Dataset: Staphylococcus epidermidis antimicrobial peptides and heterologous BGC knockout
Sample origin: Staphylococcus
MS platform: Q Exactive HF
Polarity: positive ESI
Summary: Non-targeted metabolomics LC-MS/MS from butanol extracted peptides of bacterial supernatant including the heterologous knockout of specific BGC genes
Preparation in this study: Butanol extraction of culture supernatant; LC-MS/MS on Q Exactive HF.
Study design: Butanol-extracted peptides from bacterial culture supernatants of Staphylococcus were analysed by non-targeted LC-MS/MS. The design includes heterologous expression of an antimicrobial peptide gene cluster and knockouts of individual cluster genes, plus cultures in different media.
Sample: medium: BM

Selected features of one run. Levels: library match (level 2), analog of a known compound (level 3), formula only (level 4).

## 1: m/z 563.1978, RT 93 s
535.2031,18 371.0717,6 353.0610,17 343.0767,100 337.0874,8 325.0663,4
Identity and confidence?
Level 4: C23H32F2N4O8S | [M+H]+.
Fragment ions: 343.0767 = C14H16FN2O5S+; 353.0610 = C15H14FN2O5S+; 371.0717 = C15H16FN2O6S+; 535.2031 = C22H33F2N4O7S+ loss of CO

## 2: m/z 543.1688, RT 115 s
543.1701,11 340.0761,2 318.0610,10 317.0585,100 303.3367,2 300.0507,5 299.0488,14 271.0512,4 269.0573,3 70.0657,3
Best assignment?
Level 4: C23H25F3N4O8 | [M+H]+.

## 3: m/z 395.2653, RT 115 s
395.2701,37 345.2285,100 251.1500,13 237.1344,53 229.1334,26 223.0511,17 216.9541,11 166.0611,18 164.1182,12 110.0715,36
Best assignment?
Likely formula C20H34N4O4 ([M+H]+, ion C20H35N4O4+).
Fragment ions: 110.0715 = C5H8N3+; 164.1182 = C9H14N3+; 166.0611 = C7H8N3O2+; 237.1344 = C11H17N4O2+; 251.1500 = C12H19N4O2+; 345.2285 = C19H29N4O2+ loss of CH6O2; 395.2701 = C20H35N4O4+ (precursor)

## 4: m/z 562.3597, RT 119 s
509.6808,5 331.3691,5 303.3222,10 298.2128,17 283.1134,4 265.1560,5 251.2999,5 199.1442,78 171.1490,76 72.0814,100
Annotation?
Likely formula C29H47N5O6 ([M+H]+, ion C29H48N5O6+). Class: Polypeptides.
Fragment ions: 72.0814 = C4H10N+; 171.1490 = C9H19N2O+; 199.1442 = C10H19N2O2+; 265.1560 = C14H21N2O3+; 283.1134 = C21H15O+; 298.2128 = C15H28N3O3+
Candidates for C29H47N5O6 [M+H]+, with the chance of each: CC(C)C(N)C(=O)NC(C(=O)NC(C(=O)NC(C(=O)NC(C=O)Cc1ccc(O)cc1)C(C)C)C(C)C)C(C)C: 0.27; CC(C)C(N)C(=O)NC(C(=O)NC(C(=O)NC(C(=O)NC(Cc1ccccc1)C(=O)O)C(C)C)C(C)C)C(C)C (in silico): 0.11; other: 0.62

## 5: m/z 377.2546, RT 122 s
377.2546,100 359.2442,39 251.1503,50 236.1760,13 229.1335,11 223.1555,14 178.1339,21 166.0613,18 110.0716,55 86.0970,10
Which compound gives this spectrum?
The ion is C20H33N4O3+.
Fragment ions: 86.0970 = C5H12N+; 110.0716 = C5H8N3+; 166.0613 = C7H8N3O2+; 178.1339 = C10H16N3+; 223.1555 = C11H19N4O+; 229.1335 = C14H17N2O+; 236.1760 = C13H22N3O+; 251.1503 = C12H19N4O2+; 359.2442 = C20H31N4O2+ loss of H2O; 377.2546 = C20H33N4O3+ (precursor)

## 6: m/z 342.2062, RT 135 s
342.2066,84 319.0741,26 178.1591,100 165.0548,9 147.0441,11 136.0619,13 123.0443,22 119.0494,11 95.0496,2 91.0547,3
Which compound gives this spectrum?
The ion is C21H28NO3+.
Fragment ions: 119.0494 = C8H7O+; 123.0443 = C7H7O2+; 147.0441 = C9H7O2+; 165.0548 = C9H9O3+; 178.1591 = C12H20N+; 342.2066 = C21H28NO3+ (precursor)

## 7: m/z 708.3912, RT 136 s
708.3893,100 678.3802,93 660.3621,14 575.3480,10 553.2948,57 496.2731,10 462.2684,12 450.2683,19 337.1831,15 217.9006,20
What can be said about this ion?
Best formula C36H51FN9O3P as [M+H]+; not identified further.

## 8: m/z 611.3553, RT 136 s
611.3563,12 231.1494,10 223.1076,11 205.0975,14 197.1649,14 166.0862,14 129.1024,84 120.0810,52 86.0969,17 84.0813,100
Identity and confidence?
Likely formula C32H46N6O6 ([M+H]+, ion C32H47N6O6+). Class: Polypeptides.
Fragment ions: 84.0813 = C5H10N+; 86.0969 = C5H12N+; 120.0810 = C8H10N+; 129.1024 = C6H13N2O+; 166.0862 = C9H12NO2+; 197.1649 = C11H21N2O+; 205.0975 = C11H13N2O2+; 223.1076 = C11H15N2O3+; 231.1494 = C14H19N2O+; 611.3563 = C32H47N6O6+ (precursor)

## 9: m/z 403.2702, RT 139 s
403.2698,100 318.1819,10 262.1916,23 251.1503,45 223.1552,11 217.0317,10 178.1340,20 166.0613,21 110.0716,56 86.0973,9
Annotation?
Best ion formula, uncertain: C22H35N4O3+.
Fragment ions: 86.0973 = C5H12N+; 110.0716 = C5H8N3+; 166.0613 = C7H8N3O2+; 178.1340 = C10H16N3+; 223.1552 = C11H19N4O+; 251.1503 = C12H19N4O2+; 262.1916 = C15H24N3O+; 318.1819 = C17H24N3O3+ loss of C5H11N; 403.2698 = C22H35N4O3+ (precursor)

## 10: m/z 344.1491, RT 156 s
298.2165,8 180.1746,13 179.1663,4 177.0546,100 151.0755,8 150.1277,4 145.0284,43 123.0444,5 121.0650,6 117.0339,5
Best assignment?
Formula C19H21NO5, ion [M+H]+. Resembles n-feruloyl-3-methoxytyramine (COc1cc(C=CC(O)=NCCc2ccc(O)c(OC)c2)ccc1O) but not peak for peak; possibly an isomer. (Cinnamic acids and derivatives).
Fragment ions: 117.0339 = C8H5O+; 145.0284 = C9H5O2+; 151.0755 = C9H11O2+; 177.0546 = C10H9O3+

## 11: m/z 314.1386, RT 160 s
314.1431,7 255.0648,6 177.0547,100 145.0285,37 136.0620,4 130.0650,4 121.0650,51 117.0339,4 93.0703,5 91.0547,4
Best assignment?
Level 2: feruloyltyramine | C18H19NO4 | [M+H]+ | COc1cc(C=CC(=O)NCCc2ccc(O)cc2)ccc1O Regioisomers cannot be ruled out by MS2. Class: Benzenoids > Phenols.
Fragment ions: 91.0547 = C7H7+ benzyl/tropylium; 93.0703 = C7H9+; 117.0339 = C8H5O+; 121.0650 = C8H9O+ from *CCc1ccc(O)cc1; 145.0285 = C9H5O2+; 177.0547 = C10H9O3+ feruloyl acylium; 314.1431 = C18H20NO4+ (precursor)

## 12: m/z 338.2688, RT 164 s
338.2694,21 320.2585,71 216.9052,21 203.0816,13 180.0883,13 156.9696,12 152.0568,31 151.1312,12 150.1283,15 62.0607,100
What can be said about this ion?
Likely formula C20H35NO3 ([M+H]+, ion C20H36NO3+).
Fragment ions: 62.0607 = C2H8NO+; 150.1283 = C10H16N+; 320.2585 = C20H34NO2+ loss of H2O; 338.2694 = C20H36NO3+ (precursor)

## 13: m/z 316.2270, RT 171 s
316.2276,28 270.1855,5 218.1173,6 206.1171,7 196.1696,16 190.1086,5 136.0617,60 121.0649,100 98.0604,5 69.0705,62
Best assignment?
The ion is C20H30NO2+. Class: Phenols.
Fragment ions: 69.0705 = C5H9+; 98.0604 = C5H8NO+; 121.0649 = C8H9O+; 196.1696 = C12H22NO+; 218.1173 = C13H16NO2+ loss of C7H14; 270.1855 = C18H24NO+ loss of C2H6O; 316.2276 = C20H30NO2+ (precursor)

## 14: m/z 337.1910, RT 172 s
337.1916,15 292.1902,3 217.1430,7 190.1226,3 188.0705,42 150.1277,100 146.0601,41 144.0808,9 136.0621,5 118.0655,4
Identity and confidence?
The ion is C21H25N2O2+.
Fragment ions: 118.0655 = C8H8N+; 144.0808 = C10H10N+; 146.0601 = C9H8NO+; 150.1277 = C10H16N+; 188.0705 = C11H10NO2+; 337.1916 = C21H25N2O2+ (precursor)

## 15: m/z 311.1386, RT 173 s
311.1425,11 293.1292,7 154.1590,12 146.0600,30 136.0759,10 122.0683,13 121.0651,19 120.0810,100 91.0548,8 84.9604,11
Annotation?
Likely formula C18H18N2O3 ([M+H]+, ion C18H19N2O3+).
Fragment ions: 91.0548 = C7H7+; 120.0810 = C8H10N+; 121.0651 = C8H9O+; 136.0759 = C8H10NO+; 146.0600 = C9H8NO+; 293.1292 = C18H17N2O2+ loss of H2O; 311.1425 = C18H19N2O3+ (precursor)

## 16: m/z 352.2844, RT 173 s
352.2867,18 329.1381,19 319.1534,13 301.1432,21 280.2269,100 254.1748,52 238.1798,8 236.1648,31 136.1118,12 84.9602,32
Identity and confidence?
The ion is C21H38NO3+.
Fragment ions: 136.1118 = C9H14N+; 236.1648 = C14H22NO2+; 238.1798 = C14H24NO2+; 254.1748 = C14H24NO3+ loss of C7H14; 280.2269 = C17H30NO2+ loss of C4H8O; 352.2867 = C21H38NO3+ (precursor)

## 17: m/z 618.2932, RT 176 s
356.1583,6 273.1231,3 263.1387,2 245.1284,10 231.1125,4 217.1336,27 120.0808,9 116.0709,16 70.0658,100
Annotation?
Likely formula C33H39N5O7 ([M+H]+, ion C33H40N5O7+).
Fragment ions: 70.0658 = C4H8N+; 116.0709 = C5H10NO2+; 120.0808 = C8H10N+; 217.1336 = C13H17N2O+; 245.1284 = C14H17N2O2+; 356.1583 = C14H22N5O6+
Candidates for C33H39N5O7 [M+H]+, with the chance of each: O=C1CCC(C(=O)NC(Cc2ccccc2)C(=O)N2CCCC2C(=O)NC(Cc2ccccc2)C(=O)N2CCCC2C(=O)O)N1 (in silico): 0.12; CC(O)C(=O)NC(Cc1c[nH]c2ccccc12)C(=O)N1CCCC1C(=O)NC(Cc1ccccc1)C(=O)N1CCCC1C(=O)O (in silico): 0.08; other: 0.80

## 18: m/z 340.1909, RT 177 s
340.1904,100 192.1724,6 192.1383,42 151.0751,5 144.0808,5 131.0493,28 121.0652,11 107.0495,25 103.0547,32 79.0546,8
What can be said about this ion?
The ion is C21H26NO3+.
Fragment ions: 79.0546 = C6H7+; 103.0547 = C8H7+; 107.0495 = C7H7O+; 121.0652 = C8H9O+; 131.0493 = C9H7O+; 144.0808 = C10H10N+; 151.0751 = C9H11O2+; 192.1383 = C12H18NO+; 340.1904 = C21H26NO3+ (precursor)

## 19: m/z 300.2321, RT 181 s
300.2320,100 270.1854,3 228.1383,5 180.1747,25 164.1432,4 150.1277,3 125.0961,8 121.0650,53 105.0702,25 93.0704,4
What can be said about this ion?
The ion is C20H30NO+.
Fragment ions: 93.0704 = C7H9+; 105.0702 = C8H9+; 121.0650 = C8H9O+; 125.0961 = C8H13O+; 150.1277 = C10H16N+; 164.1432 = C11H18N+; 180.1747 = C12H22N+; 228.1383 = C15H18NO+ loss of C5H12; 270.1854 = C18H24NO+ loss of C2H6; 300.2320 = C20H30NO+ (precursor)

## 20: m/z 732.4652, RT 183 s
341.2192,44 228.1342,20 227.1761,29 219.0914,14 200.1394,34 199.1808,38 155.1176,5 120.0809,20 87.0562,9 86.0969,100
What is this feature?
Likely formula C37H61N7O8 ([M+H]+, ion C37H62N7O8+).
Fragment ions: 86.0969 = C5H12N+; 87.0562 = C3H7N2O+; 120.0809 = C8H10N+; 155.1176 = C8H15N2O+; 199.1808 = C11H23N2O+; 200.1394 = C9H18N3O2+; 219.0914 = C15H11N2+; 227.1761 = C12H23N2O2+; 228.1342 = C10H18N3O3+; 341.2192 = C16H29N4O4+

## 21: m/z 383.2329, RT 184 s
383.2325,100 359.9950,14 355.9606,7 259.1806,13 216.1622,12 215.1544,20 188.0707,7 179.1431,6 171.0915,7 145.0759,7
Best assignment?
The ion is C23H31N2O3+. This ion alone may not settle the call.
Fragment ions: 145.0759 = C9H9N2+; 171.0915 = C11H11N2+; 179.1431 = C12H19O+; 188.0707 = C11H10NO2+; 215.1544 = C14H19N2+; 216.1622 = C14H20N2+•; 259.1806 = C16H23N2O+; 383.2325 = C23H31N2O3+ (precursor)

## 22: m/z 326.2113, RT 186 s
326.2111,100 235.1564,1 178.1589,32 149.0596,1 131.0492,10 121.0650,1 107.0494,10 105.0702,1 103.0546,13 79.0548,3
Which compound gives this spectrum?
The ion is C21H28NO2+. Class: Phenylpropanoic acids.
Fragment ions: 79.0548 = C6H7+; 103.0546 = C8H7+; 107.0494 = C7H7O+; 131.0492 = C9H7O+; 178.1589 = C12H20N+; 326.2111 = C21H28NO2+ (precursor)

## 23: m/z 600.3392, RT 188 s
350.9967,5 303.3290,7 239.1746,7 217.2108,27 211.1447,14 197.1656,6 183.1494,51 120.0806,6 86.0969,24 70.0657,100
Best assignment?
Likely formula C31H45N5O7 ([M+H]+, ion C31H46N5O7+).
Fragment ions: 70.0657 = C4H8N+; 86.0969 = C5H12N+; 120.0806 = C8H10N+; 183.1494 = C10H19N2O+; 197.1656 = C11H21N2O+; 211.1447 = C11H19N2O2+

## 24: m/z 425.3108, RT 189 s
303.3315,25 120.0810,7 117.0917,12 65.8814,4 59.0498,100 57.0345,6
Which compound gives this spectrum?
[M+H]+ of C21H44O8: PPG (7), CC(O)COC(C)COC(C)COC(C)COC(C)COC(C)COC(C)CO. Class: Organooxygen compounds.
Fragment ions: 57.0345 = C3H5O+; 59.0498 = C3H7O+; 117.0917 = C6H13O2+
Candidates for C21H44O8 [M+H]+, with the chance of each: PPG (7), CC(O)COC(C)COC(C)COC(C)COC(C)COC(C)COC(C)CO: 0.94; other: 0.06

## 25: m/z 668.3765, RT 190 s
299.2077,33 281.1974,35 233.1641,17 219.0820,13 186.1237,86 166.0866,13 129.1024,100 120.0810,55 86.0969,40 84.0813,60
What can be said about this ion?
Likely formula C34H49N7O7 ([M+H]+, ion C34H50N7O7+). Class: Polypeptides.
Fragment ions: 84.0813 = C5H10N+; 86.0969 = C5H12N+; 120.0810 = C8H10N+; 129.1024 = C6H13N2O+; 166.0866 = C9H12NO2+; 186.1237 = C8H16N3O2+; 219.0820 = C16H11O+; 233.1641 = C12H19N5+•; 299.2077 = C14H27N4O3+

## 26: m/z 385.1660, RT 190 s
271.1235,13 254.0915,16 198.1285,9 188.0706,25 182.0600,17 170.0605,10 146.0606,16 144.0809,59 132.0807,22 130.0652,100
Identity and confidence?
Likely formula C23H20N4O2 ([M+H]+, ion C23H21N4O2+). Class: Indoles and derivatives.
Fragment ions: 130.0652 = C9H8N+; 132.0807 = C9H10N+; 144.0809 = C10H10N+; 146.0606 = C9H8NO+; 170.0605 = C11H8NO+; 182.0600 = C12H8NO+; 188.0706 = C11H10NO2+; 198.1285 = C14H16N+; 271.1235 = C19H15N2+
Candidates for C23H20N4O2 [M+H]+, with the chance of each: O=C1NC(Cc2c[nH]c3ccccc23)C(=O)N2Cc3[nH]c4ccccc4c3CC12: 0.43; O=C1NC(Cc2cc3ccccc3[nH]2)C(=O)N2Cc3[nH]c4ccccc4c3CC12: 0.10; other: 0.47

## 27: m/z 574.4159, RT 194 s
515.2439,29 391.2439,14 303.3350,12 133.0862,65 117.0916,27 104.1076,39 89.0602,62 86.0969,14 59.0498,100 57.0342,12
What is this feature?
The ion is C27H60NO11+. Class: Organooxygen compounds.
Fragment ions: 57.0342 = C3H5O+; 59.0498 = C3H7O+; 89.0602 = C4H9O2+; 117.0916 = C6H13O2+; 133.0862 = C6H13O3+

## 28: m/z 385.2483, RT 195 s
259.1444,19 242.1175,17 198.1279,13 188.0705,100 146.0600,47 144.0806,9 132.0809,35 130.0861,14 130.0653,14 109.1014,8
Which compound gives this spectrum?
Likely formula C23H32N2O3 ([M+H]+, ion C23H33N2O3+).
Fragment ions: 109.1014 = C8H13+; 130.0653 = C9H8N+; 130.0861 = C6H12NO2+; 132.0809 = C9H10N+; 144.0806 = C10H10N+; 146.0600 = C9H8NO+; 188.0705 = C11H10NO2+; 198.1279 = C14H16N+; 242.1175 = C15H16NO2+; 259.1444 = C15H19N2O2+

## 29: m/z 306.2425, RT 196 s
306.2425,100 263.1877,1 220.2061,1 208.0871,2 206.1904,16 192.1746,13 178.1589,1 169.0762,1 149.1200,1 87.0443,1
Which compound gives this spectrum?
The ion is C19H32NO2+.
Fragment ions: 178.1589 = C12H20N+; 192.1746 = C13H22N+; 206.1904 = C14H24N+; 220.2061 = C15H26N+ loss of C4H6O2; 306.2425 = C19H32NO2+ (precursor)

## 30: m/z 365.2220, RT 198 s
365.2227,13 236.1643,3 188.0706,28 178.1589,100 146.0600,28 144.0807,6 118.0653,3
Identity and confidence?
The ion is C23H29N2O2+.
Fragment ions: 144.0807 = C10H10N+; 146.0600 = C9H8NO+; 178.1589 = C12H20N+; 188.0706 = C11H10NO2+; 365.2227 = C23H29N2O2+ (precursor)

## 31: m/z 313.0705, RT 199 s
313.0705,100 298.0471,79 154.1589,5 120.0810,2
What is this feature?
Likely formula C17H12O6 ([M+H]+, ion C17H13O6+).
Fragment ions: 298.0471 = C16H10O6+•; 313.0705 = C17H13O6+ (precursor)

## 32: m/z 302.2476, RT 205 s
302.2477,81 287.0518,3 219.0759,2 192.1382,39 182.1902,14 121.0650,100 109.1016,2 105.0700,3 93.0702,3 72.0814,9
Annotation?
The ion is C20H32NO+.
Fragment ions: 72.0814 = C4H10N+; 121.0650 = C8H9O+; 182.1902 = C12H24N+; 192.1382 = C12H18NO+; 302.2477 = C20H32NO+ (precursor)

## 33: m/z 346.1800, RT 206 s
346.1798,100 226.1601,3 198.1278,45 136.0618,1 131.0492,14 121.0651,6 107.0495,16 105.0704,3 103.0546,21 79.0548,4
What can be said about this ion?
The ion is C23H24NO2+.
Fragment ions: 79.0548 = C6H7+; 103.0546 = C8H7+; 105.0704 = C8H9+; 107.0495 = C7H7O+; 121.0651 = C8H9O+; 131.0492 = C9H7O+; 198.1278 = C14H16N+; 226.1601 = C16H20N+; 346.1798 = C23H24NO2+ (precursor)

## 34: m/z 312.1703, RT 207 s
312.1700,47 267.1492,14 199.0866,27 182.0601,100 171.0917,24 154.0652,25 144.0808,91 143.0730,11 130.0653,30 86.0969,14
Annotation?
The ion is C18H22N3O2+.
Fragment ions: 86.0969 = C5H12N+; 130.0653 = C9H8N+; 143.0730 = C10H9N+•; 144.0808 = C10H10N+; 154.0652 = C11H8N+; 171.0917 = C11H11N2+; 182.0601 = C12H8NO+; 199.0866 = C12H11N2O+; 267.1492 = C17H19N2O+ loss of CH3NO; 312.1700 = C18H22N3O2+ (precursor)

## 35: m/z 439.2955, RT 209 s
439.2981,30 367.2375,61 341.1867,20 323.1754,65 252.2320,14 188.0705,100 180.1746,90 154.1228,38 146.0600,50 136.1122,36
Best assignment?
The ion is C27H39N2O3+.
Fragment ions: 136.1122 = C9H14N+; 146.0600 = C9H8NO+; 154.1228 = C9H16NO+; 180.1746 = C12H22N+; 188.0705 = C11H10NO2+; 252.2320 = C16H30NO+; 323.1754 = C20H23N2O2+; 341.1867 = C20H25N2O3+ loss of C7H14; 439.2981 = C27H39N2O3+ (precursor)

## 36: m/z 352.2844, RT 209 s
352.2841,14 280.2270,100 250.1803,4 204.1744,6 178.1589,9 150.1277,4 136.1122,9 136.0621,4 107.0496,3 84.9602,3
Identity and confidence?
The ion is C21H38NO3+.
Fragment ions: 136.1122 = C9H14N+; 150.1277 = C10H16N+; 178.1589 = C12H20N+; 204.1744 = C14H22N+; 250.1803 = C15H24NO2+; 280.2270 = C17H30NO2+ loss of C4H8O; 352.2841 = C21H38NO3+ (precursor)

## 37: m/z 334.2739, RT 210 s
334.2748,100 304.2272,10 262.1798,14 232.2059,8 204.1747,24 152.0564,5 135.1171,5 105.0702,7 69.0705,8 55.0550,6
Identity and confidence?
The ion is C21H36NO2+.
Fragment ions: 55.0550 = C4H7+; 69.0705 = C5H9+; 105.0702 = C8H9+; 135.1171 = C10H15+; 204.1747 = C14H22N+; 232.2059 = C16H26N+; 304.2272 = C19H30NO2+ loss of C2H6; 334.2748 = C21H36NO2+ (precursor)

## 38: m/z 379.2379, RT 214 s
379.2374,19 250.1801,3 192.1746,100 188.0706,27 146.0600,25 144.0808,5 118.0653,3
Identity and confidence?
The ion is C24H31N2O2+. Class: Indoles and derivatives.
Fragment ions: 144.0808 = C10H10N+; 146.0600 = C9H8NO+; 188.0706 = C11H10NO2+; 192.1746 = C13H22N+; 379.2374 = C24H31N2O2+ (precursor)
